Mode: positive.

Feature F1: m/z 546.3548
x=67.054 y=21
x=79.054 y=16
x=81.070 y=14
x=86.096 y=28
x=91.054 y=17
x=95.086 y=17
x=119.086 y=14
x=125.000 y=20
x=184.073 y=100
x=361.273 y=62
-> Lipid: LPC 20:3 (C28H52NO7P, [M+H]+). The chain is known only by its carbons and double bonds. Eluted at 7.5 min.
Peaks:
  m/z 361.273 C23H37O3+ (loss of C5H16NO4P)
  m/z 184.073 C5H15NO4P+
  m/z 125.000 C2H6O4P+
  m/z 119.086 C9H11+
  m/z 95.086 C7H11+
  m/z 91.054 C7H7+
  m/z 86.096 C5H12N+
  m/z 81.070 C6H9+
  m/z 79.054 C6H7+
  m/z 67.054 C5H7+

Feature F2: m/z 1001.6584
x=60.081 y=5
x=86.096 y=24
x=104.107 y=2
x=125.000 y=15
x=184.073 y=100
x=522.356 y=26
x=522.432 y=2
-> Not annotated. Eluted at 7.6 min.

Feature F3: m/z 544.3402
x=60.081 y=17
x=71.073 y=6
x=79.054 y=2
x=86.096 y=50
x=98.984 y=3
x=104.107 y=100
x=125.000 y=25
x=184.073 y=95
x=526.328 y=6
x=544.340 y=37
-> LPC 20:4, C28H50NO7P, [M+H]+; lysophosphatidylcholine by its class-specific fragments. Eluted at 7.3 min.
Peaks:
  m/z 544.340 precursor
  m/z 526.328 C28H49NO6P+ (loss of H2O)
  m/z 184.073 C5H15NO4P+
  m/z 125.000 C2H6O4P+
  m/z 104.107 C5H14NO+
  m/z 86.096 C5H12N+
  m/z 60.081 C3H10N+

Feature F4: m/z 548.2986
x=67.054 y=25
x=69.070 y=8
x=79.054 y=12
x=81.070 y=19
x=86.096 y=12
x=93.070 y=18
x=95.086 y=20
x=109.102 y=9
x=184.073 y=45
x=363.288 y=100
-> [M+H]+ of LPS 20:3, C26H46NO9P. Eluted at 7.8 min.
Peaks:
  m/z 363.288 C23H39O3+ (loss of C3H8NO6P)
  m/z 184.073 C5H15NO4P+
  m/z 109.102 C8H13+
  m/z 95.086 C7H11+
  m/z 93.070 C7H9+
  m/z 86.096 C5H12N+
  m/z 81.070 C6H9+
  m/z 79.054 C6H7+
  m/z 69.070 C5H9+
  m/z 67.054 C5H7+

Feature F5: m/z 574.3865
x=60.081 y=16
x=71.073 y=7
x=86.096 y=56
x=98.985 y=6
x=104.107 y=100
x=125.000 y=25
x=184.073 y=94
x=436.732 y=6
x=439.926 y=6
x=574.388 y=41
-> [M+H]+ of LPC 22:3, C30H56NO7P (rule-based lipid annotation). Eluted at 8.1 min.
Peaks:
  m/z 574.388 precursor
  m/z 184.073 C5H15NO4P+
  m/z 125.000 C2H6O4P+
  m/z 104.107 C5H14NO+
  m/z 98.985 H4O4P+
  m/z 86.096 C5H12N+
  m/z 60.081 C3H10N+

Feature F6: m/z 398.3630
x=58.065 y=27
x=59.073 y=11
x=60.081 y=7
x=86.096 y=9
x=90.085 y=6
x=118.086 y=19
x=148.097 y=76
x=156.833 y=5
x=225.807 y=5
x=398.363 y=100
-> Best ion formula, uncertain: C24H48NO3+. Eluted at 7.4 min.
Chance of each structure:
  CCCCCCCCC=CCCCCCCCC[N+](C)(C)CCOCC(=O)O as [M]+ (0.07)
  3-[3-[(Z)-octadec-8-en-9-yl]oxypropylamino]propanoic acid, CCCCCCCC=C(CCCCCCCCC)OCCCNCCC(=O)O as [M+H]+ (0.04)
  other (0.89)
Peaks:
  m/z 398.363 precursor
  m/z 148.097 C6H14NO3+
  m/z 118.086 C5H12NO2+
  m/z 86.096 C5H12N+
  m/z 60.081 C3H10N+
  m/z 58.065 C3H8N+

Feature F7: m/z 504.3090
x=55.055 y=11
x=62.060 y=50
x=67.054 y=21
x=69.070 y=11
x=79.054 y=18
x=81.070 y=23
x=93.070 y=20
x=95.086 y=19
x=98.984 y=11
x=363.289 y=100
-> Level 3: LPE 20:3 | C25H46NO7P | [M+H]+. Eluted at 7.5 min.
Peaks:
  m/z 363.289 C23H39O3+ (loss of C2H8NO4P)
  m/z 98.984 H4O4P+
  m/z 95.086 C7H11+
  m/z 93.070 C7H9+
  m/z 81.070 C6H9+
  m/z 79.054 C6H7+
  m/z 69.070 C5H9+
  m/z 67.054 C5H7+
  m/z 62.060 C2H8NO+
  m/z 55.055 C4H7+

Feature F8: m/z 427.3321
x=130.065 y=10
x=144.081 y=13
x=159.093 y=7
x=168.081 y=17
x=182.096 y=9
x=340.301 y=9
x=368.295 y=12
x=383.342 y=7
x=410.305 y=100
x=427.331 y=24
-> Composition C27H43N2O2+; not identified further. Likely class: Indoles and derivatives. Eluted at 8.0 min.
Peaks:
  m/z 427.331 precursor
  m/z 410.305 C27H40NO2+ (loss of NH3)
  m/z 383.342 C26H43N2+ (loss of CO2)
  m/z 368.295 C25H38NO+ (loss of C2H5NO)
  m/z 340.301 C24H38N+ (loss of C3H5NO2)
  m/z 182.096 C13H12N+
  m/z 168.081 C12H10N+
  m/z 159.093 C10H11N2+
  m/z 144.081 C10H10N+
  m/z 130.065 C9H8N+

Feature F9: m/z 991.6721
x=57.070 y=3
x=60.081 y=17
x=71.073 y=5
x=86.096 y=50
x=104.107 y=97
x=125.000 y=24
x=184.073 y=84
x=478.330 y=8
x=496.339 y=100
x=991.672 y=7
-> Composition C48H101N2O14P2+; not identified further. Likely class: Glycerophospholipids. Eluted at 7.6 min.
Peaks:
  m/z 991.672 precursor
  m/z 496.339 C24H51NO7P+
  m/z 478.330 C24H49NO6P+
  m/z 184.073 C5H15NO4P+
  m/z 125.000 C2H6O4P+
  m/z 104.107 C5H14NO+
  m/z 86.096 C5H12N+
  m/z 60.081 C3H10N+

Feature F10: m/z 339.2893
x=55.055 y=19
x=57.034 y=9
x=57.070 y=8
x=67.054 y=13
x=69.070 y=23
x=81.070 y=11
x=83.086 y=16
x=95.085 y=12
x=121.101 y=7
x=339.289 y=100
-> Composition C21H39O3+; not identified further. Likely class: Glycerolipids. Eluted at 7.6 min.
Peaks:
  m/z 339.289 precursor
  m/z 121.101 C9H13+
  m/z 95.085 C7H11+
  m/z 83.086 C6H11+
  m/z 81.070 C6H9+
  m/z 69.070 C5H9+
  m/z 67.054 C5H7+
  m/z 57.070 C4H9+
  m/z 57.034 C3H5O+
  m/z 55.055 C4H7+

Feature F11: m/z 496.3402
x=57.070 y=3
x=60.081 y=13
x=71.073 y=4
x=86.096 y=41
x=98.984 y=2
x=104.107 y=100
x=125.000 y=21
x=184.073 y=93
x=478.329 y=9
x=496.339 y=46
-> Lipid: LPC 16:0 (C24H50NO7P, [M+H]+). Branching and the place of the chain on the backbone are not determined. Eluted at 7.6 min.
Peaks:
  m/z 496.339 precursor
  m/z 478.329 C24H49NO6P+ (loss of H2O)
  m/z 184.073 C5H15NO4P+
  m/z 125.000 C2H6O4P+
  m/z 104.107 C5H14NO+
  m/z 86.096 C5H12N+
  m/z 60.081 C3H10N+

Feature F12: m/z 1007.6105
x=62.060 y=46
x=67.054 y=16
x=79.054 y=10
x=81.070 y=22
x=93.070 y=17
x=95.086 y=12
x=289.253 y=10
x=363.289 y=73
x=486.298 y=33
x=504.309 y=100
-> Composition C50H93N2O14P2+; not identified further. Likely class: Glycerophospholipids. This ion alone may not settle the call. Eluted at 7.5 min.
Peaks:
  m/z 504.309 C25H47NO7P+
  m/z 486.298 C25H45NO6P+
  m/z 363.289 C23H39O3+
  m/z 289.253 C20H33O+
  m/z 95.086 C7H11+
  m/z 93.070 C7H9+
  m/z 81.070 C6H9+
  m/z 79.054 C6H7+
  m/z 67.054 C5H7+
  m/z 62.060 C2H8NO+

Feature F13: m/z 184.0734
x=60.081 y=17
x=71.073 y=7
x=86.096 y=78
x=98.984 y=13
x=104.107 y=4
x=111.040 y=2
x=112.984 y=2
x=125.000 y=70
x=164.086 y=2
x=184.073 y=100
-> Composition C5H15NO4P+; not identified further. Possibly formed in the source. Eluted at 7.4 min.
Peaks:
  m/z 184.073 precursor
  m/z 125.000 C2H6O4P+ (loss of C3H9N)
  m/z 104.107 C5H14NO+ (loss of HPO3)
  m/z 98.984 H4O4P+ (loss of C5H11N)
  m/z 86.096 C5H12N+ (loss of H3PO4)
  m/z 60.081 C3H10N+ (loss of C2H5O4P)

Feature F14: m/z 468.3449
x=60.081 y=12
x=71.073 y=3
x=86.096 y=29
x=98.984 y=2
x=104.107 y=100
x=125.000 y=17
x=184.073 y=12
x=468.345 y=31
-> Composition C23H51NO6P+; not identified further. Possibly formed in the source. Eluted at 7.4 min.
Peaks:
  m/z 468.345 precursor
  m/z 184.073 C5H15NO4P+
  m/z 125.000 C2H6O4P+
  m/z 104.107 C5H14NO+
  m/z 86.096 C5H12N+
  m/z 60.081 C3H10N+

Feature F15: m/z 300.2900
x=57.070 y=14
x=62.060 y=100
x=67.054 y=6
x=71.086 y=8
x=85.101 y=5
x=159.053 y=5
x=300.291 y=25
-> Putatively Palmitoylethanolamide (C18H37NO2, [M+H]+): CCCCCCCCCCCCCCCC(=O)NCCO Shorthand NAE 16:0. Branching and double-bond position are not determined by this spectrum. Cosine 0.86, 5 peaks. Eluted at 8.3 min.
Peaks:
  m/z 300.291 precursor
  m/z 85.101 C6H13+
  m/z 71.086 C5H11+
  m/z 67.054 C5H7+
  m/z 62.060 C2H8NO+
  m/z 57.070 C4H9+

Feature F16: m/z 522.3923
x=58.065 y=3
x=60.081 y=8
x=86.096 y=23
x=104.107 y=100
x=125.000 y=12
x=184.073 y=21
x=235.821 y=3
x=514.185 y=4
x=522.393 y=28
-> [M+H]+ of LPC O-19:1, C27H56NO6P. Eluted at 8.2 min.
Peaks:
  m/z 522.393 precursor
  m/z 184.073 C5H15NO4P+
  m/z 125.000 C2H6O4P+
  m/z 104.107 C5H14NO+
  m/z 86.096 C5H12N+
  m/z 60.081 C3H10N+

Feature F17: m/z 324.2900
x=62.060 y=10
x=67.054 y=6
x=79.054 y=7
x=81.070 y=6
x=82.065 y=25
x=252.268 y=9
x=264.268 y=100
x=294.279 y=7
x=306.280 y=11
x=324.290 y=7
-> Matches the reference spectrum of Cer 18:1;O2/2:0: C20H39NO3, ion [M+H-H2O]+. Eluted at 8.0 min.
Peaks:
  m/z 324.290 precursor
  m/z 306.280 C20H36NO+ (loss of H2O)
  m/z 294.279 C19H36NO+ (loss of CH2O)
  m/z 264.268 C18H34N+ (loss of C2H4O2)
  m/z 252.268 C17H34N+ (loss of C3H4O2)
  m/z 82.065 C5H8N+
  m/z 81.070 C6H9+
  m/z 79.054 C6H7+
  m/z 67.054 C5H7+

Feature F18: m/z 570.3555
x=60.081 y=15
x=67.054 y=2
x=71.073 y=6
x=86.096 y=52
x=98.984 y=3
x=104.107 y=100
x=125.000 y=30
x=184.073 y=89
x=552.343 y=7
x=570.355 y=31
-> [M+H]+ of LPC 22:5, C30H52NO7P (rule-based lipid annotation). Eluted at 7.4 min.
Peaks:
  m/z 570.355 precursor
  m/z 552.343 C30H51NO6P+ (loss of H2O)
  m/z 184.073 C5H15NO4P+
  m/z 125.000 C2H6O4P+
  m/z 104.107 C5H14NO+
  m/z 86.096 C5H12N+
  m/z 60.081 C3H10N+

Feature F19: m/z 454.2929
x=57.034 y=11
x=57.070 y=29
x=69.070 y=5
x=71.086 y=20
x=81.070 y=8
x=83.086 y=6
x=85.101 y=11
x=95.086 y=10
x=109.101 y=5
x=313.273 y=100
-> Lipid: LPE 16:0 (C21H44NO7P, [M+H]+). The spectrum gives chain length, not branching or attachment site. Eluted at 7.4 min.
Peaks:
  m/z 313.273 C19H37O3+ (loss of C2H8NO4P)
  m/z 109.101 C8H13+
  m/z 95.086 C7H11+
  m/z 85.101 C6H13+
  m/z 83.086 C6H11+
  m/z 81.070 C6H9+
  m/z 71.086 C5H11+
  m/z 69.070 C5H9+
  m/z 57.070 C4H9+
  m/z 57.034 C3H5O+

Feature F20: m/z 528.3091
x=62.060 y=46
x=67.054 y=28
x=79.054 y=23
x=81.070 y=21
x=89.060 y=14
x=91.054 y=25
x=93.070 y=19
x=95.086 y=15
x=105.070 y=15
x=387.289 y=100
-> Lipid: LPE 22:5 (C27H46NO7P, [M+H]+). Eluted at 7.4 min.
Peaks:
  m/z 387.289 C25H39O3+ (loss of C2H8NO4P)
  m/z 105.070 C8H9+
  m/z 95.086 C7H11+
  m/z 93.070 C7H9+
  m/z 91.054 C7H7+
  m/z 81.070 C6H9+
  m/z 79.054 C6H7+
  m/z 67.054 C5H7+
  m/z 62.060 C2H8NO+

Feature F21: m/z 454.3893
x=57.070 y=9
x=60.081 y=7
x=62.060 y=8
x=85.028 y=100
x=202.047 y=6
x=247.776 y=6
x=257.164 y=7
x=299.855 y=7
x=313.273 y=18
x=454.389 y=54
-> Composition C27H52NO4+; not identified further. Eluted at 7.5 min.
Peaks:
  m/z 454.389 precursor
  m/z 313.273 C19H37O3+ (loss of C8H15NO)
  m/z 85.028 C4H5O2+
  m/z 62.060 C2H8NO+
  m/z 60.081 C3H10N+
  m/z 57.070 C4H9+

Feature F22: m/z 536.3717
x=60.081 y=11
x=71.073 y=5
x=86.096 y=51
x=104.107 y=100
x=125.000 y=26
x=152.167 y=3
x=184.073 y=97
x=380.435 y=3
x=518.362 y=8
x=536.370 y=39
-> Lipid: LPC 19:1 (C27H54NO7P, [M+H]+). Eluted at 8.0 min.
Peaks:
  m/z 536.370 precursor
  m/z 518.362 C27H53NO6P+ (loss of H2O)
  m/z 184.073 C5H15NO4P+
  m/z 125.000 C2H6O4P+
  m/z 104.107 C5H14NO+
  m/z 86.096 C5H12N+
  m/z 60.081 C3H10N+

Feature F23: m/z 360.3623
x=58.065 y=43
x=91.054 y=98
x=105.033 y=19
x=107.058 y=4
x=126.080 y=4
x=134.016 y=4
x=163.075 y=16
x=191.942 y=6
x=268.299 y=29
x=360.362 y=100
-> [M]+ of C25H46N: Cetalkonium, CCCCCCCCCCCCCCCC[N+](C)(C)Cc1ccccc1, or an isomer much like it. Likely class: Benzene and substituted derivatives. Eluted at 7.4 min.
Chance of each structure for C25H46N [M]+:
  Cetalkonium, CCCCCCCCCCCCCCCC[N+](C)(C)Cc1ccccc1 (0.98)
  other (0.02)
Peaks:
  m/z 360.362 precursor
  m/z 268.299 C18H38N+ (loss of C7H8)
  m/z 91.054 C7H7+
  m/z 58.065 C3H8N+

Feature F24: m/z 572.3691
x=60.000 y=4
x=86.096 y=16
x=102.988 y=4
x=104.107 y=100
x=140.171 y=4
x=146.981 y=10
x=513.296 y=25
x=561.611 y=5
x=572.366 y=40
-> Ion C28H56NNaO7P+, likely [M+Na]+ of C28H56NO7P; structure open. Likely class: Glycerophospholipids. Eluted at 8.3 min.
Peaks:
  m/z 572.366 precursor
  m/z 513.296 C25H47NaO7P+ (loss of C3H9N)
  m/z 146.981 C2H5NaO4P+
  m/z 104.107 C5H14NO+
  m/z 86.096 C5H12N+

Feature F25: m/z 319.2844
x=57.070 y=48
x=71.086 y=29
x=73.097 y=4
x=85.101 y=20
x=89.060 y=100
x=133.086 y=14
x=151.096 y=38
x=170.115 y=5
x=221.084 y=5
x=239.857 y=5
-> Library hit: Triethylene Glycol Monododecyl Ether; C18H38O4; [M+H]+; CCCCCCCCCCCCOCCOCCOCCO. Chain isomers are possible. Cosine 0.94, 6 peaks. Eluted at 8.3 min.
Peaks:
  m/z 151.096 C6H15O4+ (loss of C12H24)
  m/z 85.101 C6H13+
  m/z 71.086 C5H11+
  m/z 57.070 C4H9+

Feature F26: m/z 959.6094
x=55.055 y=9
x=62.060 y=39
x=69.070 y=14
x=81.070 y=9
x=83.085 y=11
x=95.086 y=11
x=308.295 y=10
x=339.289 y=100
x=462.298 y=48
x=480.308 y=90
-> Composition C46H93N2O14P2+; not identified further. Likely class: Glycerophospholipids. Eluted at 7.7 min.
Peaks:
  m/z 480.308 C23H47NO7P+
  m/z 462.298 C23H45NO6P+
  m/z 339.289 C21H39O3+
  m/z 308.295 C20H38NO+
  m/z 95.086 C7H11+
  m/z 83.085 C6H11+
  m/z 81.070 C6H9+
  m/z 69.070 C5H9+
  m/z 62.060 C2H8NO+
  m/z 55.055 C4H7+

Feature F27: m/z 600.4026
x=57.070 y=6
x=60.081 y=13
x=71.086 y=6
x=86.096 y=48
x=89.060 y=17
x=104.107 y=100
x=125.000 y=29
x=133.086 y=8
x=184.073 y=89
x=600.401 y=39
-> Level 3: LPC 24:4 | C32H58NO7P | [M+H]+. The chain is known only by its carbons and double bonds. Eluted at 8.2 min.
Peaks:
  m/z 600.401 precursor
  m/z 184.073 C5H15NO4P+
  m/z 125.000 C2H6O4P+
  m/z 104.107 C5H14NO+
  m/z 86.096 C5H12N+
  m/z 71.086 C5H11+
  m/z 60.081 C3H10N+
  m/z 57.070 C4H9+

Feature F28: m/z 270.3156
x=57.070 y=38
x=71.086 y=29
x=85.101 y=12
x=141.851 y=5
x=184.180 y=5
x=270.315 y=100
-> Composition C18H40N+; not identified further. Eluted at 7.4 min.
Peaks:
  m/z 270.315 precursor
  m/z 85.101 C6H13+ (loss of C12H27N)
  m/z 71.086 C5H11+ (loss of C13H29N)
  m/z 57.070 C4H9+

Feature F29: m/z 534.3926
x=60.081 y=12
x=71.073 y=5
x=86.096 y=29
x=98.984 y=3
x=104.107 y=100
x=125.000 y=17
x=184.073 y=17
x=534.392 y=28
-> Composition C28H57NO6P+; not identified further. Likely class: Glycerophospholipids. Eluted at 8.0 min.
Peaks:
  m/z 534.392 precursor
  m/z 184.073 C5H15NO4P+
  m/z 125.000 C2H6O4P+
  m/z 104.107 C5H14NO+
  m/z 86.096 C5H12N+
  m/z 60.081 C3H10N+

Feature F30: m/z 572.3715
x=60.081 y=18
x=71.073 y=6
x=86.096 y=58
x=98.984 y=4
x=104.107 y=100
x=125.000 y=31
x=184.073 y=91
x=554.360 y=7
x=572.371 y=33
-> Fragments are those of a lysophosphatidylcholine. Mass fits LPC 22:4, C30H54NO7P, as [M+H]+. Eluted at 7.7 min.
Peaks:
  m/z 572.371 precursor
  m/z 554.360 C30H53NO6P+ (loss of H2O)
  m/z 184.073 C5H15NO4P+
  m/z 125.000 C2H6O4P+
  m/z 104.107 C5H14NO+
  m/z 98.984 H4O4P+
  m/z 86.096 C5H12N+
  m/z 60.081 C3H10N+

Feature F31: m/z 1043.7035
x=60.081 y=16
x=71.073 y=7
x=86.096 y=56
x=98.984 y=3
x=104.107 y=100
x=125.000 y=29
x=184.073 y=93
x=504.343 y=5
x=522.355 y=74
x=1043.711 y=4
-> Composition C52H105N2O14P2+; not identified further. Eluted at 7.7 min.
Peaks:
  m/z 1043.711 precursor
  m/z 504.343 C26H51NO6P+
  m/z 184.073 C5H15NO4P+
  m/z 125.000 C2H6O4P+
  m/z 104.107 C5H14NO+
  m/z 86.096 C5H12N+
  m/z 60.081 C3H10N+

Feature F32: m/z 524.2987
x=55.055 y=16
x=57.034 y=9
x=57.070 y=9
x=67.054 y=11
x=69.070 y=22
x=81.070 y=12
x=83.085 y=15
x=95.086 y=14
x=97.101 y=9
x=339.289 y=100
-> Composition C24H47NO9P+; not identified further. Likely class: Glycerophospholipids. Eluted at 8.1 min.
Peaks:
  m/z 339.289 C21H39O3+ (loss of C3H8NO6P)
  m/z 97.101 C7H13+
  m/z 95.086 C7H11+
  m/z 83.085 C6H11+
  m/z 81.070 C6H9+
  m/z 69.070 C5H9+
  m/z 67.054 C5H7+
  m/z 57.070 C4H9+
  m/z 57.034 C3H5O+
  m/z 55.055 C4H7+

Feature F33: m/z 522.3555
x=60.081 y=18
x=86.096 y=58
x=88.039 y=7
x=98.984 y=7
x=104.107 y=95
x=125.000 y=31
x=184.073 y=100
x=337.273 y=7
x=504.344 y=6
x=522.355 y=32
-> Fragments are those of a lysophosphatidylcholine. Mass fits LPC 18:1, C26H52NO7P, as [M+H]+. Eluted at 7.7 min.
Peaks:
  m/z 522.355 precursor
  m/z 504.344 C26H51NO6P+ (loss of H2O)
  m/z 337.273 C21H37O3+ (loss of C5H16NO4P)
  m/z 184.073 C5H15NO4P+
  m/z 125.000 C2H6O4P+
  m/z 104.107 C5H14NO+
  m/z 98.984 H4O4P+
  m/z 88.039 C3H6NO2+
  m/z 86.096 C5H12N+
  m/z 60.081 C3H10N+

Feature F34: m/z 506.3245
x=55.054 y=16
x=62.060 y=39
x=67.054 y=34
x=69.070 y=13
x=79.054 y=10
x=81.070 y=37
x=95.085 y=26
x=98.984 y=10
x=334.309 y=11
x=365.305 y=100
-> Fragments are those of a lysophosphatidylethanolamine. Mass fits LPE 20:2, C25H48NO7P, as [M+H]+. Eluted at 7.8 min.
Peaks:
  m/z 365.305 C23H41O3+ (loss of C2H8NO4P)
  m/z 98.984 H4O4P+
  m/z 95.085 C7H11+
  m/z 81.070 C6H9+
  m/z 79.054 C6H7+
  m/z 69.070 C5H9+
  m/z 67.054 C5H7+
  m/z 62.060 C2H8NO+
  m/z 55.054 C4H7+

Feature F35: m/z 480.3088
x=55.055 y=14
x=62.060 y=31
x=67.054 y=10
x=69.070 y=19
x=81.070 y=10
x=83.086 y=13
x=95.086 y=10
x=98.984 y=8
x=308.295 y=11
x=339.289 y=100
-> Fragments are those of a lysophosphatidylethanolamine. Mass fits LPE 18:1, C23H46NO7P, as [M+H]+. Eluted at 7.7 min.
Peaks:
  m/z 339.289 C21H39O3+ (loss of C2H8NO4P)
  m/z 308.295 C20H38NO+ (loss of C3H9O6P)
  m/z 98.984 H4O4P+
  m/z 95.086 C7H11+
  m/z 83.086 C6H11+
  m/z 81.070 C6H9+
  m/z 69.070 C5H9+
  m/z 67.054 C5H7+
  m/z 62.060 C2H8NO+
  m/z 55.055 C4H7+

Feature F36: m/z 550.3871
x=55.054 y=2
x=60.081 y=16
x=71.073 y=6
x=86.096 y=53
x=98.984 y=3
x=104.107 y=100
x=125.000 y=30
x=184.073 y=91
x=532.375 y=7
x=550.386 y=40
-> LPC 20:1, C28H56NO7P, [M+H]+; lysophosphatidylcholine by its class-specific fragments. Eluted at 8.3 min.
Peaks:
  m/z 550.386 precursor
  m/z 532.375 C28H55NO6P+ (loss of H2O)
  m/z 184.073 C5H15NO4P+
  m/z 125.000 C2H6O4P+
  m/z 104.107 C5H14NO+
  m/z 86.096 C5H12N+
  m/z 60.081 C3H10N+

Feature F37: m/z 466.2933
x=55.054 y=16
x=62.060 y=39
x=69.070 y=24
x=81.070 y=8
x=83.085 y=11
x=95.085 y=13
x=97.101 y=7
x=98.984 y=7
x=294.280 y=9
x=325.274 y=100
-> [M+H]+ of LPE 17:1, C22H44NO7P (rule-based lipid annotation). Eluted at 7.4 min.
Peaks:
  m/z 325.274 C20H37O3+ (loss of C2H8NO4P)
  m/z 98.984 H4O4P+
  m/z 97.101 C7H13+
  m/z 95.085 C7H11+
  m/z 83.085 C6H11+
  m/z 81.070 C6H9+
  m/z 69.070 C5H9+
  m/z 62.060 C2H8NO+
  m/z 55.054 C4H7+

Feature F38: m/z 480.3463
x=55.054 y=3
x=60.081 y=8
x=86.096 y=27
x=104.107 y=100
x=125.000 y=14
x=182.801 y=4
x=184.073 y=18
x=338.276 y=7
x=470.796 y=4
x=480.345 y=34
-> Composition C24H51NO6P+; not identified further. Eluted at 7.4 min.
Peaks:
  m/z 480.345 precursor
  m/z 184.073 C5H15NO4P+
  m/z 125.000 C2H6O4P+
  m/z 104.107 C5H14NO+
  m/z 86.096 C5H12N+
  m/z 60.081 C3H10N+

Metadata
Species: Homo sapiens
Mass spectrometer: Q Exactive
Run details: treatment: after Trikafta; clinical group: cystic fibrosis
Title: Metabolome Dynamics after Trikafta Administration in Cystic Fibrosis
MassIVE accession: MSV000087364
